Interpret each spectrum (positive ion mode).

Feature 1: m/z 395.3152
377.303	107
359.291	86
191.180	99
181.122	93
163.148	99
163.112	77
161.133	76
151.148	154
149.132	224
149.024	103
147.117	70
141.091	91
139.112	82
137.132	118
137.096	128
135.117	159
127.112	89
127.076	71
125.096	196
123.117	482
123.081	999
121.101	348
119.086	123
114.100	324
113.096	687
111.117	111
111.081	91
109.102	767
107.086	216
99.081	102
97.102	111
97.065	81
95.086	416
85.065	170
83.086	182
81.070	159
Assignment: The ion is C24H43O4+. Observed at 644 s.
Peak assignments: m/z 81.070 C6H9+ | m/z 83.086 C6H11+ | m/z 85.065 C5H9O+ | m/z 95.086 C7H11+ | m/z 97.065 C6H9O+ | m/z 97.102 C7H13+ | m/z 99.081 C6H11O+ | m/z 107.086 C8H11+ | m/z 109.102 C8H13+ | m/z 111.081 C7H11O+ | m/z 111.117 C8H15+ | m/z 113.096 C7H13O+ | m/z 119.086 C9H11+ | m/z 123.117 C9H15+ | m/z 125.096 C8H13O+ | m/z 127.076 C7H11O2+ | m/z 127.112 C8H15O+ | m/z 135.117 C10H15+ | m/z 137.132 C10H17+ | m/z 139.112 C9H15O+ | m/z 141.091 C8H13O2+ | m/z 147.117 C11H15+ | m/z 149.132 C11H17+ | m/z 151.148 C11H19+ | m/z 161.133 C12H17+ | m/z 163.112 C11H15O+ | m/z 163.148 C12H19+ | m/z 181.122 C11H17O2+ | m/z 191.180 C14H23+

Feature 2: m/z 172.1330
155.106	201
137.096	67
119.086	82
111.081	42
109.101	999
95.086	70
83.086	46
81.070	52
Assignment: The ion is C9H18NO2+. Observed at 644 s.
Peak assignments: m/z 81.070 C6H9+ loss of C3H9NO2 | m/z 83.086 C6H11+ loss of C3H7NO2 | m/z 95.086 C7H11+ loss of C2H7NO2 | m/z 109.101 C8H13+ loss of CH5NO2 | m/z 111.081 C7H11O+ loss of C2H7NO | m/z 119.086 C9H11+ loss of 2 H2O + NH3 | m/z 155.106 C9H15O2+ loss of NH3

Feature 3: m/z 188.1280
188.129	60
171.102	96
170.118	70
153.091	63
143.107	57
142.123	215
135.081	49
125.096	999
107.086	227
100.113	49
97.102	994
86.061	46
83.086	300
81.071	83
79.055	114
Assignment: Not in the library, but it fragments like Azelaic acid (O=C(O)CCCCCCCC(=O)O) offset by -0.9840 = +HN -O. Formula C9H17NO3, [M+H]+. Reads as O replaced by NH (such as acid to amide). The link is tentative. Observed at 645 s.
Peak assignments: m/z 79.055 C6H7+ | m/z 81.071 C6H9+ | m/z 83.086 C6H11+ | m/z 86.061 C4H8NO+ | m/z 97.102 C7H13+ loss of C2H5NO3 | m/z 100.113 C6H14N+ loss of C3H4O3 | m/z 107.086 C8H11+ loss of CH7NO3 | m/z 125.096 C8H13O+ loss of CH5NO2 | m/z 135.081 C9H11O+ loss of 2 H2O + NH3 | m/z 142.123 C8H16NO+ loss of CH2O2 | m/z 143.107 C8H15O2+ loss of CH3NO | m/z 153.091 C9H13O2+ loss of H2O + NH3 | m/z 170.118 C9H16NO2+ loss of H2O | m/z 171.102 C9H15O3+ loss of NH3 | m/z 188.129 C9H18NO3+ (precursor)

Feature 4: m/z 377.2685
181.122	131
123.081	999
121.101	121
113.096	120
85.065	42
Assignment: The ion is C23H37O4+. Observed at 646 s.
Peak assignments: m/z 85.065 C5H9O+ | m/z 113.096 C7H13O+ | m/z 181.122 C11H17O2+

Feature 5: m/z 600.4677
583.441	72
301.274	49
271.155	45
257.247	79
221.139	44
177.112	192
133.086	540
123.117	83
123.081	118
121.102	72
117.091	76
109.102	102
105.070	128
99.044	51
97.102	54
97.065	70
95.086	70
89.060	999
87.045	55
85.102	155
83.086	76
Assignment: Level 3: C30H62O10 | [M+NH4]+ | Polidocanol or isomer | O(CCOCCOCCOCCCCCCCCCCCC)CCOCCOCCOCCOCCOCCO The spectrum does not place double bonds or branches. Belongs to Organic oxygen compounds / Organooxygen compounds. Observed at 647 s.
Peak assignments: m/z 83.086 C6H11+ | m/z 85.102 C6H13+ | m/z 87.045 C4H7O2+ | m/z 89.060 C4H9O2+ | m/z 97.102 C7H13+ | m/z 117.091 C6H13O2+ | m/z 133.086 C6H13O3+ | m/z 177.112 C8H17O4+ | m/z 221.139 C10H21O5+ | m/z 257.247 C16H33O2+ | m/z 301.274 C18H37O3+

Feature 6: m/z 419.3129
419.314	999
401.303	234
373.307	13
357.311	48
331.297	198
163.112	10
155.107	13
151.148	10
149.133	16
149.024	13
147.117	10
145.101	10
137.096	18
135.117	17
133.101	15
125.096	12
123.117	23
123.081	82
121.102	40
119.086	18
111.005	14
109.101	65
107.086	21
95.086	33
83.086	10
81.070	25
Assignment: Likely formula C24H44O4 ([M+Na]+, ion C24H44NaO4+). Observed at 649 s.
Peak assignments: m/z 81.070 C6H9+ | m/z 83.086 C6H11+ | m/z 95.086 C7H11+ | m/z 107.086 C8H11+ | m/z 109.101 C8H13+ | m/z 111.005 C3H4NaO3+ | m/z 119.086 C9H11+ | m/z 123.117 C9H15+ | m/z 125.096 C8H13O+ | m/z 133.101 C10H13+ | m/z 135.117 C10H15+ | m/z 145.101 C11H13+ | m/z 147.117 C11H15+ | m/z 149.133 C11H17+ | m/z 151.148 C11H19+ | m/z 155.107 C9H15O2+ | m/z 163.112 C11H15O+ | m/z 401.303 C24H42NaO3+ loss of H2O | m/z 419.314 C24H44NaO4+ (precursor)

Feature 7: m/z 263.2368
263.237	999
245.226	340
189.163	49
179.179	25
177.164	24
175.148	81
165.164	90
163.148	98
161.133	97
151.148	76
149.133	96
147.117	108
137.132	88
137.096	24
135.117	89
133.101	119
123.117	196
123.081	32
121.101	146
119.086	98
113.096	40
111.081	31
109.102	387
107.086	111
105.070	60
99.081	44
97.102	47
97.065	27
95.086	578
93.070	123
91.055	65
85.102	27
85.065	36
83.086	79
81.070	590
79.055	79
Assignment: The ion is C18H31O+. Likely class: Fatty Acyls. Observed at 651 s.
Peak assignments: m/z 79.055 C6H7+ | m/z 81.070 C6H9+ | m/z 83.086 C6H11+ | m/z 85.065 C5H9O+ | m/z 85.102 C6H13+ | m/z 91.055 C7H7+ | m/z 93.070 C7H9+ | m/z 95.086 C7H11+ | m/z 97.065 C6H9O+ | m/z 97.102 C7H13+ | m/z 99.081 C6H11O+ | m/z 105.070 C8H9+ | m/z 107.086 C8H11+ | m/z 109.102 C8H13+ | m/z 111.081 C7H11O+ | m/z 113.096 C7H13O+ | m/z 119.086 C9H11+ | m/z 123.117 C9H15+ | m/z 133.101 C10H13+ | m/z 135.117 C10H15+ | m/z 137.132 C10H17+ | m/z 147.117 C11H15+ | m/z 149.133 C11H17+ | m/z 151.148 C11H19+ | m/z 161.133 C12H17+ | m/z 163.148 C12H19+ | m/z 165.164 C12H21+ loss of C6H10O | m/z 175.148 C13H19+ loss of C5H12O | m/z 177.164 C13H21+ loss of C5H10O | m/z 179.179 C13H23+ loss of C5H8O | m/z 189.163 C14H21+ loss of C4H10O | m/z 245.226 C18H29+ loss of H2O | m/z 263.237 C18H31O+ (precursor)

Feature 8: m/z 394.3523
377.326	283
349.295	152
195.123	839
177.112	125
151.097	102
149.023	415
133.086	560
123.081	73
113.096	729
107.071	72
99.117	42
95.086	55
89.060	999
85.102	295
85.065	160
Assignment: Likely formula C21H44O5 ([M+NH4]+, ion C21H48NO5+). Likely class: Organooxygen compounds. Observed at 653 s.
Candidates for C21H44O5 [M+NH4]+, with the chance of each: 2-[2-[2-(2-tridecoxyethoxy)ethoxy]ethoxy]ethanol, CCCCCCCCCCCCCOCCOCCOCCOCCO, p=21% | something else, p=79%
Peak assignments: m/z 85.065 C5H9O+ | m/z 85.102 C6H13+ | m/z 95.086 C7H11+ | m/z 99.117 C7H15+ | m/z 107.071 C4H11O3+ | m/z 113.096 C7H13O+ | m/z 151.097 C6H15O4+ | m/z 195.123 C8H19O5+ | m/z 349.295 C19H41O5+ loss of C2H7N | m/z 377.326 C21H45O5+ loss of NH3

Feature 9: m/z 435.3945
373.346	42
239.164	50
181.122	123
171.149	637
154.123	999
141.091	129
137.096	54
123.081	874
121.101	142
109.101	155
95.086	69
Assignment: Best ion formula, uncertain: C27H51N2O2+. Observed at 656 s.
Peak assignments: m/z 95.086 C7H11+ | m/z 109.101 C8H13+ | m/z 141.091 C8H13O2+ | m/z 154.123 C9H16NO+ | m/z 171.149 C9H19N2O+ | m/z 181.122 C11H17O2+

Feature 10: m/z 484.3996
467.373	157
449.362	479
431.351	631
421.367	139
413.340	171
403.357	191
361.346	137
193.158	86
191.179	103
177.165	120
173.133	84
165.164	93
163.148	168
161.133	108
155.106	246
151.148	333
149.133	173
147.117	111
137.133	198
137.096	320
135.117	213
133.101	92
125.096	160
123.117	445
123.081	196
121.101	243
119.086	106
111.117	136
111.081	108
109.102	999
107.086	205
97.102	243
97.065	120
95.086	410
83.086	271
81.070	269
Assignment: Likely formula C28H50O5 ([M+NH4]+, ion C28H54NO5+). Observed at 657 s.
Peak assignments: m/z 81.070 C6H9+ | m/z 83.086 C6H11+ | m/z 95.086 C7H11+ | m/z 97.065 C6H9O+ | m/z 97.102 C7H13+ | m/z 107.086 C8H11+ | m/z 109.102 C8H13+ | m/z 111.081 C7H11O+ | m/z 111.117 C8H15+ | m/z 119.086 C9H11+ | m/z 123.117 C9H15+ | m/z 125.096 C8H13O+ | m/z 133.101 C10H13+ | m/z 135.117 C10H15+ | m/z 137.133 C10H17+ | m/z 147.117 C11H15+ | m/z 149.133 C11H17+ | m/z 151.148 C11H19+ | m/z 155.106 C9H15O2+ | m/z 161.133 C12H17+ | m/z 163.148 C12H19+ | m/z 165.164 C12H21+ | m/z 173.133 C13H17+ | m/z 177.165 C13H21+ | m/z 191.179 C14H23+ | m/z 361.346 C25H45O+ | m/z 467.373 C28H51O5+ loss of NH3

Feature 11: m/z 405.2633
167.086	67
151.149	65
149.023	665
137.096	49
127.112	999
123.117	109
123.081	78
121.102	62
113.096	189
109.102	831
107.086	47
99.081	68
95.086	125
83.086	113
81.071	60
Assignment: Likely formula C24H36O5 ([M+H]+, ion C24H37O5+). Likely class: Benzene and substituted derivatives. Observed at 657 s.
Peak assignments: m/z 81.071 C6H9+ | m/z 83.086 C6H11+ | m/z 95.086 C7H11+ | m/z 99.081 C6H11O+ | m/z 107.086 C8H11+ | m/z 109.102 C8H13+ | m/z 113.096 C7H13O+ | m/z 123.117 C9H15+ | m/z 127.112 C8H15O+ | m/z 149.023 C8H5O3+ | m/z 151.149 C11H19+ | m/z 167.086 C13H11+

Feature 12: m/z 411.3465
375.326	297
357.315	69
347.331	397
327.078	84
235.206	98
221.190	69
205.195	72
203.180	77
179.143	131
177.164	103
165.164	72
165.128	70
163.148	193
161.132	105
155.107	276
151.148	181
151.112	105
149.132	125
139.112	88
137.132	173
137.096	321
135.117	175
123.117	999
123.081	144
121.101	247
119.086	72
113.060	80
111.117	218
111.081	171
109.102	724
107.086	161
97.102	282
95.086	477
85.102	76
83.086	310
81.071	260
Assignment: Likely formula C25H46O4 ([M+H]+, ion C25H47O4+). Observed at 658 s.
Peak assignments: m/z 81.071 C6H9+ | m/z 83.086 C6H11+ | m/z 85.102 C6H13+ | m/z 95.086 C7H11+ | m/z 97.102 C7H13+ | m/z 107.086 C8H11+ | m/z 109.102 C8H13+ | m/z 111.081 C7H11O+ | m/z 111.117 C8H15+ | m/z 113.060 C6H9O2+ | m/z 119.086 C9H11+ | m/z 123.117 C9H15+ | m/z 135.117 C10H15+ | m/z 137.132 C10H17+ | m/z 139.112 C9H15O+ | m/z 149.132 C11H17+ | m/z 151.112 C10H15O+ | m/z 151.148 C11H19+ | m/z 155.107 C9H15O2+ | m/z 161.132 C12H17+ | m/z 163.148 C12H19+ | m/z 165.128 C11H17O+ | m/z 165.164 C12H21+ | m/z 177.164 C13H21+ | m/z 179.143 C12H19O+ | m/z 203.180 C15H23+ | m/z 205.195 C15H25+ | m/z 221.190 C15H25O+ | m/z 235.206 C16H27O+ | m/z 347.331 C24H43O+ loss of CH2O2 + H2O | m/z 357.315 C25H41O+ loss of 3 H2O | m/z 375.326 C25H43O2+ loss of 2 H2O

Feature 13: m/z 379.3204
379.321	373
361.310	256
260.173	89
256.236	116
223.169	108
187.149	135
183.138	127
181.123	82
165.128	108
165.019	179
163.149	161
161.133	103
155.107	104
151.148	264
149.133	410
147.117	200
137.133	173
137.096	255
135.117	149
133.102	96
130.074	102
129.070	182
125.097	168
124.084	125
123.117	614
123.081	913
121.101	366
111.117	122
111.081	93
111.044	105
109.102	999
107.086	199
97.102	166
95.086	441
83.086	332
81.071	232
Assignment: The ion is C24H43O3+. Observed at 660 s.
Peak assignments: m/z 81.071 C6H9+ | m/z 83.086 C6H11+ | m/z 95.086 C7H11+ | m/z 97.102 C7H13+ | m/z 107.086 C8H11+ | m/z 109.102 C8H13+ | m/z 111.044 C6H7O2+ | m/z 111.081 C7H11O+ | m/z 111.117 C8H15+ | m/z 123.117 C9H15+ | m/z 125.097 C8H13O+ | m/z 129.070 C10H9+ | m/z 133.102 C10H13+ | m/z 135.117 C10H15+ | m/z 137.133 C10H17+ | m/z 147.117 C11H15+ | m/z 149.133 C11H17+ | m/z 151.148 C11H19+ | m/z 155.107 C9H15O2+ | m/z 161.133 C12H17+ | m/z 163.149 C12H19+ | m/z 165.128 C11H17O+ | m/z 181.123 C11H17O2+ | m/z 183.138 C11H19O2+ | m/z 187.149 C14H19+ | m/z 223.169 C14H23O2+ | m/z 361.310 C24H41O2+ loss of H2O | m/z 379.321 C24H43O3+ (precursor)

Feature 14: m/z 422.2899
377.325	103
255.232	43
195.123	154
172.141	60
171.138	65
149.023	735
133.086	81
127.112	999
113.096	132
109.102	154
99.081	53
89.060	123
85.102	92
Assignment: The ion is C24H40NO5+. Likely class: Benzene and substituted derivatives. Observed at 663 s.
Peak assignments: m/z 85.102 C6H13+ | m/z 99.081 C6H11O+ | m/z 109.102 C8H13+ | m/z 113.096 C7H13O+ | m/z 127.112 C8H15O+ | m/z 149.023 C8H5O3+ | m/z 171.138 C10H19O2+ | m/z 195.123 C8H19O5+ | m/z 255.232 C16H31O2+

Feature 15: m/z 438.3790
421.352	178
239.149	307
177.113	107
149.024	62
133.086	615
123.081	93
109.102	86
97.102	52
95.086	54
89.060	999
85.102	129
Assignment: Likely formula C23H48O6 ([M+NH4]+, ion C23H52NO6+). Likely class: Organooxygen compounds. Observed at 663 s.
Candidates for C23H48O6 [M+NH4]+, with the chance of each: 2-[2-[2-[2-(2-tridecoxyethoxy)ethoxy]ethoxy]ethoxy]ethanol, CCCCCCCCCCCCCOCCOCCOCCOCCOCCO, p=30% | something else, p=70%
Peak assignments: m/z 85.102 C6H13+ | m/z 95.086 C7H11+ | m/z 97.102 C7H13+ | m/z 109.102 C8H13+ | m/z 239.149 C10H23O6+ | m/z 421.352 C23H49O6+ loss of NH3

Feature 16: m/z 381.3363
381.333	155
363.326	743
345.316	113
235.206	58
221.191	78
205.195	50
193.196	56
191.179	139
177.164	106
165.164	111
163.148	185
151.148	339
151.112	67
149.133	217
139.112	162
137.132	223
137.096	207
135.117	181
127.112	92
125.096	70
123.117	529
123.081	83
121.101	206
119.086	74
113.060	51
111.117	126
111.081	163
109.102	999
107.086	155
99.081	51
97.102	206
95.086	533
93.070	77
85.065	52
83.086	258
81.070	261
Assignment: Level 3: related to FA 22:1, with +C2H2O (+42.0106 Da). Likely C24H44O3, observed as [M+H]+. The link is tentative. Observed at 665 s.
Peak assignments: m/z 81.070 C6H9+ | m/z 83.086 C6H11+ | m/z 85.065 C5H9O+ | m/z 93.070 C7H9+ | m/z 95.086 C7H11+ | m/z 97.102 C7H13+ | m/z 99.081 C6H11O+ | m/z 107.086 C8H11+ | m/z 109.102 C8H13+ | m/z 111.081 C7H11O+ | m/z 111.117 C8H15+ | m/z 113.060 C6H9O2+ | m/z 123.117 C9H15+ | m/z 125.096 C8H13O+ | m/z 127.112 C8H15O+ | m/z 135.117 C10H15+ | m/z 137.132 C10H17+ | m/z 139.112 C9H15O+ | m/z 149.133 C11H17+ | m/z 151.112 C10H15O+ | m/z 151.148 C11H19+ | m/z 163.148 C12H19+ | m/z 165.164 C12H21+ | m/z 177.164 C13H21+ | m/z 191.179 C14H23+ | m/z 205.195 C15H25+ | m/z 221.191 C15H25O+ | m/z 345.316 C24H41O+ loss of 2 H2O | m/z 363.326 C24H43O2+ loss of H2O | m/z 381.333 C24H45O3+ (precursor)

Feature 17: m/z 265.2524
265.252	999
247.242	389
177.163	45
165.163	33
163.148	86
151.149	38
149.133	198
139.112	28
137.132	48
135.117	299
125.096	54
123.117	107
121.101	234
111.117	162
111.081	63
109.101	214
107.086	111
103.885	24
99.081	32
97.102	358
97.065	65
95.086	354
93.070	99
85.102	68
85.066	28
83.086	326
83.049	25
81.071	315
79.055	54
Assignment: The ion is C18H33O+. Likely class: Fatty Acyls. Observed at 669 s.
Peak assignments: m/z 79.055 C6H7+ | m/z 81.071 C6H9+ | m/z 83.049 C5H7O+ | m/z 83.086 C6H11+ | m/z 85.066 C5H9O+ | m/z 85.102 C6H13+ | m/z 93.070 C7H9+ | m/z 95.086 C7H11+ | m/z 97.065 C6H9O+ | m/z 97.102 C7H13+ | m/z 99.081 C6H11O+ | m/z 107.086 C8H11+ | m/z 109.101 C8H13+ | m/z 111.081 C7H11O+ | m/z 111.117 C8H15+ | m/z 123.117 C9H15+ | m/z 125.096 C8H13O+ | m/z 135.117 C10H15+ | m/z 137.132 C10H17+ | m/z 139.112 C9H15O+ | m/z 149.133 C11H17+ | m/z 151.149 C11H19+ | m/z 163.148 C12H19+ | m/z 247.242 C18H31+ loss of H2O | m/z 265.252 C18H33O+ (precursor)

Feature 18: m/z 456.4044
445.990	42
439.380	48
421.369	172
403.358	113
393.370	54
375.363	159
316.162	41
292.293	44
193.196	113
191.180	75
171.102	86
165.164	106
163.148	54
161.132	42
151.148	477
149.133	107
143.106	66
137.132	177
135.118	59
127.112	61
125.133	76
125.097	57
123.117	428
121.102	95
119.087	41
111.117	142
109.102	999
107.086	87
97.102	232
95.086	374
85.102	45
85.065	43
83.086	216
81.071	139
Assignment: The ion is C27H54NO4+. Observed at 672 s.
Peak assignments: m/z 81.071 C6H9+ | m/z 83.086 C6H11+ | m/z 85.065 C5H9O+ | m/z 85.102 C6H13+ | m/z 95.086 C7H11+ | m/z 97.102 C7H13+ | m/z 107.086 C8H11+ | m/z 109.102 C8H13+ | m/z 111.117 C8H15+ | m/z 119.087 C9H11+ | m/z 123.117 C9H15+ | m/z 125.097 C8H13O+ | m/z 125.133 C9H17+ | m/z 127.112 C8H15O+ | m/z 135.118 C10H15+ | m/z 137.132 C10H17+ | m/z 143.106 C8H15O2+ | m/z 149.133 C11H17+ | m/z 151.148 C11H19+ | m/z 161.132 C12H17+ | m/z 163.148 C12H19+ | m/z 165.164 C12H21+ | m/z 171.102 C9H15O3+ | m/z 191.180 C14H23+ | m/z 193.196 C14H25+ | m/z 375.363 C26H47O+ loss of CH7NO3 | m/z 403.358 C27H47O2+ loss of 2 H2O + NH3 | m/z 421.369 C27H49O3+ loss of H2O + NH3 | m/z 439.380 C27H51O4+ loss of NH3

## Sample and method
Source given for the study: environmental samples
Mass spectrometer: Q Exactive
Method: positive mode
Project: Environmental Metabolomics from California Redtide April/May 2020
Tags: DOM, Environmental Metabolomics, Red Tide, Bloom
